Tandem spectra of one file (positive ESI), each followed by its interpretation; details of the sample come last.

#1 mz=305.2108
57.0706 18 C4H9+
71.0862 19 C5H11+
89.0602 38
90.9771 14
95.0860 13 C7H11+
119.0858 12 C9H11+
133.1012 20 C10H13+
145.1013 12 C11H13+
151.0965 14
161.0962 23 C11H13O+
245.1899 29 C17H25O+ (loss of C2H4O2)
255.1741 14 C18H23O+ (loss of CH6O2)
273.1848 100 C18H25O2+ (loss of CH4O)
305.2108 23 precursor
Annotation: Ion formula C19H29O3+; adduct and structure open. It comes off at 639 s.
Ranked candidates for C19H28O3 [M+H]+: 0.12 CCC=CC=C1C(=O)C=CC1CCCCCCCC(=O)OC; 0.88 not listed

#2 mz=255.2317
57.0706 49 C4H9+
69.0705 100 C5H9+
81.0704 54 C6H9+
83.0860 76 C6H11+
95.0859 61 C7H11+
97.1015 52 C7H13+
107.0858 46 C8H11+
109.1015 52 C8H13+
121.1014 60 C9H13+
123.1170 36 C9H15+
135.1169 66 C10H15+
149.1325 53
205.1951 94 C15H25+ (loss of CH6O2)
223.2055 59 C15H27O+ (loss of CH4O)
Annotation: Likely formula C16H30O2 ([M+H]+, ion C16H31O2+). Class: Fatty Acyls. It comes off at 639 s.
Ranked candidates for C16H32O3 [M+H-H2O]+: 0.06 methyl 10-hydroxypentadecanoate, CCCCCC(O)CCCCCCCCC(=O)OC; 0.05 methyl 8-hydroxypentadecanoate, CCCCCCCC(O)CCCCCCC(=O)OC; 0.05 methyl 7-hydroxypentadecanoate, CCCCCCCCC(O)CCCCCC(=O)OC; 0.05 methyl 9-hydroxypentadecanoate, CCCCCCC(O)CCCCCCCC(=O)OC; 0.79 not listed

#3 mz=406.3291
57.0706 2
69.0706 2
81.0705 2
83.0860 1
93.0703 2
95.0861 3
107.0857 1
109.1020 2
121.1015 2
125.0962 1
215.1279 4
259.1537 1
360.3237 87 C22H43NNaO+ (loss of CH2O2)
406.3299 100 precursor
Annotation: Ion formula C23H45NNaO3+; adduct and structure open. This ion alone may not settle the call. It comes off at 639 s.

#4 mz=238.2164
55.0550 1
69.0705 3
82.0655 3
83.0861 1
93.0702 4 C7H9+
95.0861 3
97.1017 2
100.1124 15 C6H14N+
110.0966 2
111.1172 2
121.1013 18 C9H13+
138.1278 81 C9H16N+
220.2059 1
238.2164 100 precursor
Annotation: Ion formula C15H28NO+; adduct and structure open. It comes off at 642 s.

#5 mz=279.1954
67.0549 30 C5H7+
81.0704 52 C6H9+
93.0703 30 C7H9+
95.0859 66 C7H11+
97.0651 34 C6H9O+
107.0858 30 C8H11+
109.1014 35 C8H13+
113.0599 24 C6H9O2+
121.1013 34 C9H13+
125.0598 39 C7H9O2+
135.1168 26 C10H15+
209.1899 70 C14H25O+ (loss of C3H2O2)
251.2004 28 C16H27O2+ (loss of CO)
279.1961 100 precursor
Annotation: Ion formula C17H27O3+; adduct and structure open. It comes off at 642 s.

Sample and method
Source given for the study: dissolved organic matter
Mass spectrometer: Q Exactive Plus
Study design: An interlaboratory study of dissolved organic matter (DOM) analysed by LC-MS/MS. Sample types appear to include a DOM extract (A), dilutions or mixtures with M (A5M, A15M, A45M), M alone, and a solid-phase extraction blank. Triplicate injections per sample.
Preparation in this study: Solid-phase extraction (PPL) of DOM; LC-MS/MS on Q Exactive Plus, positive mode, MS2 acquisition.
Material: dissolved organic matter, PPL extract
Title: NIOZ data for DOM interlaboratory study
